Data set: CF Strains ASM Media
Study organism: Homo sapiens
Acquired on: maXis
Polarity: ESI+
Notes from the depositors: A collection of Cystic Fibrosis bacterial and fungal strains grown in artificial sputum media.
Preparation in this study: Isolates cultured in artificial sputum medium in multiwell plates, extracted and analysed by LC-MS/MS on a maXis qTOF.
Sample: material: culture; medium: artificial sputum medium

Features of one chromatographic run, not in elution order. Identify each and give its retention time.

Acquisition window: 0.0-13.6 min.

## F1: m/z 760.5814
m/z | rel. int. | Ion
115.074 | 63 | 
121.103 | 60 | 
125.008 | 66 | 
139.069 | 66 | 
147.998 | 76 | 
157.125 | 128 | 
175.863 | 69 | 
182.800 | 60 | 
184.074 | 1000 | C5H15NO4P+
185.079 | 66 | 
207.207 | 58 | 
215.028 | 56 | 
215.168 | 62 | 
215.191 | 67 | 
235.166 | 70 | 
261.170 | 76 | C13H25O5+
290.970 | 56 | 
300.290 | 54 | C18H38NO2+
319.257 | 75 | 
366.373 | 69 | C24H48NO+
419.237 | 80 | 
504.336 | 76 | 
525.850 | 72 | 
587.385 | 62 | 
619.525 | 66 | 
655.297 | 60 | 
758.555 | 65 | 
760.583 | 128 | precursor
Identity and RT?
phosphatidylcholine; PC 34:1; C42H82NO8P; [M+H]+. Only the total of carbons and double bonds is known. Eluted at 666 s.

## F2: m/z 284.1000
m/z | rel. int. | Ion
110.035 | 162 | C4H4N3O+
130.023 | 88 | 
130.048 | 80 | 
135.033 | 441 | 
150.077 | 54 | 
152.059 | 1000 | 
153.058 | 127 | 
174.120 | 75 | 
Which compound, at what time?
Likely formula C10H13N5O5 ([M+H]+, ion C10H14N5O5+). (p = 0.95). Eluted at 40 s.
Ranked candidates for C10H13N5O5 [M+H]+: Guanosine, Nc1nc2c(ncn2C2OC(CO)C(O)C2O)c(=O)[nH]1: 0.41; none of these: 0.59

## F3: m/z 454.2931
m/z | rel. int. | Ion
81.070 | 65 | C6H9+
85.066 | 67 | 
95.084 | 122 | 
98.987 | 76 | 
99.117 | 62 | C7H15+
109.105 | 61 | 
124.011 | 60 | 
136.126 | 60 | 
155.010 | 131 | C3H8O5P+
159.138 | 64 | C9H19O2+
163.150 | 76 | 
175.119 | 61 | 
202.046 | 186 | 
203.053 | 67 | 
213.024 | 68 | 
257.250 | 93 | 
264.260 | 58 | 
282.278 | 207 | C18H36NO+
283.282 | 94 | 
295.214 | 59 | 
313.274 | 1000 | C19H37O3+
314.275 | 174 | 
373.158 | 59 | 
392.132 | 62 | 
406.250 | 58 | 
412.246 | 62 | C18H39NO7P+ (loss of C3H6)
437.179 | 80 | 
452.239 | 60 | 
Annotation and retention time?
[M+H]+ of LPE 16:0, C21H44NO7P (rule-based lipid annotation). Branching and the place of the chain on the backbone are not determined. Eluted at 402 s.

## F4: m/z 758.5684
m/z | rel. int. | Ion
86.096 | 83 | C5H12N+
140.069 | 77 | C7H10NO2+
157.139 | 65 | 
168.059 | 60 | 
168.139 | 57 | C10H18NO+
183.238 | 55 | 
183.952 | 78 | 
184.073 | 1000 | C5H15NO4P+
185.075 | 263 | 
188.960 | 55 | 
266.101 | 67 | C13H16NO5+
341.350 | 82 | 
371.160 | 57 | C18H28O6P+
379.207 | 58 | 
459.250 | 66 | C23H40O7P+
485.371 | 72 | 
496.674 | 72 | 
497.359 | 66 | C25H54O7P+
504.211 | 60 | 
519.316 | 71 | 
547.097 | 71 | 
598.348 | 75 | 
602.625 | 67 | C41H80NO+
638.318 | 113 | 
681.039 | 66 | 
684.878 | 60 | 
692.473 | 65 | 
758.562 | 56 | precursor
Which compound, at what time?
phosphatidylcholine; PC 34:2; C42H80NO8P; [M+H]+. Eluted at 405 s.

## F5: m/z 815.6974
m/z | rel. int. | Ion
104.106 | 236 | C5H14NO+
125.004 | 148 | 
129.100 | 134 | 
169.130 | 122 | 
184.074 | 1000 | 
186.080 | 203 | 
207.035 | 162 | 
251.149 | 119 | 
290.096 | 153 | 
328.065 | 112 | 
340.252 | 110 | 
459.250 | 112 | 
475.256 | 110 | 
490.896 | 124 | 
518.315 | 150 | 
527.182 | 167 | 
530.281 | 100 | 
533.155 | 112 | 
550.096 | 107 | 
553.551 | 129 | 
578.506 | 110 | 
633.574 | 98 | 
639.316 | 117 | 
654.631 | 131 | 
676.657 | 103 | 
718.192 | 110 | 
777.094 | 126 | 
811.603 | 141 | 
What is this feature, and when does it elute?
Lipid: SM 42:1;O2 (C47H95N2O6P, [M+H]+). Sum composition; the individual chains are not resolved. Eluted at 404 s.

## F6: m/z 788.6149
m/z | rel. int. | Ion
71.008 | 55 | 
89.059 | 58 | 
104.109 | 69 | 
125.001 | 72 | C2H6O4P+
178.212 | 51 | 
184.075 | 1000 | 
185.079 | 123 | 
256.953 | 59 | 
270.883 | 72 | 
274.859 | 55 | 
287.111 | 68 | 
323.230 | 61 | 
376.120 | 52 | 
434.933 | 92 | 
487.274 | 98 | 
524.360 | 70 | 
528.296 | 50 | 
561.158 | 51 | 
600.201 | 61 | 
603.229 | 58 | 
605.545 | 127 | 
633.389 | 53 | 
645.588 | 50 | 
669.494 | 52 | 
710.950 | 51 | 
726.569 | 51 | 
786.581 | 58 | 
788.620 | 266 | precursor
Annotation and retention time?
Fragments are those of a phosphatidylcholine. Mass fits PC 36:1, C44H86NO8P, as [M+H]+. Sum composition; the individual chains are not resolved. Eluted at 445 s.

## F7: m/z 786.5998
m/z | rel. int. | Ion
98.049 | 103 | 
98.984 | 87 | H4O4P+
124.088 | 87 | 
145.092 | 98 | 
165.170 | 91 | 
167.979 | 80 | 
184.075 | 1000 | 
185.079 | 169 | 
186.083 | 98 | 
200.124 | 83 | 
348.256 | 86 | C21H34NO3+
431.289 | 78 | 
463.469 | 71 | 
483.320 | 72 | 
484.277 | 78 | 
518.234 | 81 | 
551.528 | 77 | 
578.530 | 69 | C33H73NO4P+
579.573 | 71 | C38H75O3+
601.503 | 107 | 
604.559 | 87 | 
645.539 | 98 | C41H74O3P+
660.590 | 71 | 
668.471 | 81 | 
741.596 | 72 | 
782.551 | 151 | 
784.606 | 74 | 
786.606 | 164 | precursor
Which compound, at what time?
Fragments are those of a phosphatidylcholine. Mass fits PC 36:2, C44H84NO8P, as [M+H]+. Eluted at 668 s.

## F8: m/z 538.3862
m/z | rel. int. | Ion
80.950 | 124 | 
87.043 | 179 | C4H7O2+
95.088 | 128 | 
111.080 | 105 | C7H11O+
115.088 | 122 | 
116.073 | 142 | 
119.975 | 118 | 
125.135 | 146 | 
139.151 | 109 | 
155.011 | 165 | C3H8O5P+
155.040 | 124 | 
164.155 | 116 | 
173.022 | 116 | 
175.131 | 128 | 
216.065 | 135 | 
264.271 | 141 | 
271.263 | 109 | C17H35O2+
281.310 | 109 | 
282.276 | 189 | 
299.062 | 120 | 
366.374 | 153 | C24H48NO+
367.383 | 148 | 
386.124 | 113 | 
392.305 | 107 | 
397.367 | 1000 | C25H49O3+
398.370 | 549 | 
398.427 | 116 | 
399.366 | 137 | 
Annotation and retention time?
Fragments are those of a lysophosphatidylethanolamine. Mass fits LPE 22:0, C27H56NO7P, as [M+H]+. Branching and the place of the chain on the backbone are not determined. Eluted at 531 s.

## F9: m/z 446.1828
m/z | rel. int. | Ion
62.051 | 60 | 
86.100 | 80 | 
130.063 | 59 | 
142.943 | 73 | 
143.078 | 73 | 
144.081 | 71 | C10H10N+
149.018 | 59 | 
160.083 | 60 | 
170.057 | 68 | 
171.062 | 68 | 
171.093 | 1000 | C11H11N2+
171.121 | 72 | 
172.096 | 81 | 
173.080 | 72 | 
188.081 | 182 | C10H10N3O+
199.088 | 702 | C12H11N2O+
200.086 | 107 | 
203.065 | 64 | 
215.238 | 59 | 
230.093 | 354 | C12H12N3O2+
242.092 | 69 | C13H12N3O2+
258.821 | 58 | 
282.883 | 61 | 
295.074 | 59 | 
305.147 | 62 | 
311.152 | 87 | 
331.984 | 59 | 
384.264 | 64 | 
Identity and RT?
C24H23N5O4, [M+H]+: Fumiquinazoline a or an isomer (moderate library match). CC1NC2N(C1=O)c1ccccc1C2(O)CC1C(=O)NC(C)c2nc3ccccc3c(=O)n21. Eluted at 287 s.

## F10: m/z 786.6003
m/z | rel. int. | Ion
86.100 | 54 | 
111.116 | 52 | C8H15+
146.980 | 58 | 
166.066 | 48 | C12H8N+
184.075 | 1000 | 
185.076 | 145 | 
186.083 | 49 | 
255.890 | 59 | 
261.013 | 58 | 
264.266 | 54 | 
283.277 | 49 | 
333.957 | 53 | 
365.784 | 60 | 
436.822 | 75 | 
462.178 | 53 | 
527.101 | 63 | 
531.243 | 49 | 
541.288 | 54 | 
551.235 | 52 | 
551.841 | 54 | 
625.515 | 52 | 
636.405 | 72 | 
643.646 | 52 | 
646.878 | 74 | 
648.626 | 59 | 
669.196 | 49 | 
783.564 | 67 | 
786.605 | 49 | precursor
Annotation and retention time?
The ion is C44H85NO8P+. (p = 1.00). Eluted at 803 s.

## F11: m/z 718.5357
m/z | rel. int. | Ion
86.096 | 155 | C5H12N+
98.104 | 124 | 
109.101 | 172 | C8H13+
137.139 | 153 | 
142.029 | 155 | 
168.062 | 124 | 
184.075 | 1000 | 
202.105 | 129 | 
239.235 | 262 | C16H31O+
247.245 | 179 | 
263.236 | 212 | C18H31O+
264.276 | 153 | 
265.255 | 220 | 
282.281 | 126 | C18H36NO+
320.192 | 126 | 
337.204 | 124 | 
384.360 | 134 | 
385.234 | 205 | C17H38O7P+
391.399 | 150 | 
393.238 | 136 | C19H38O6P+
454.296 | 174 | C21H45NO7P+
559.915 | 155 | 
575.499 | 148 | 
577.518 | 917 | C37H69O4+
578.516 | 649 | C36H68NO4+
579.523 | 234 | 
643.030 | 143 | 
648.030 | 136 | 
What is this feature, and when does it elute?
The ion is C39H77NO8P+. (p = 0.96). Eluted at 505 s.
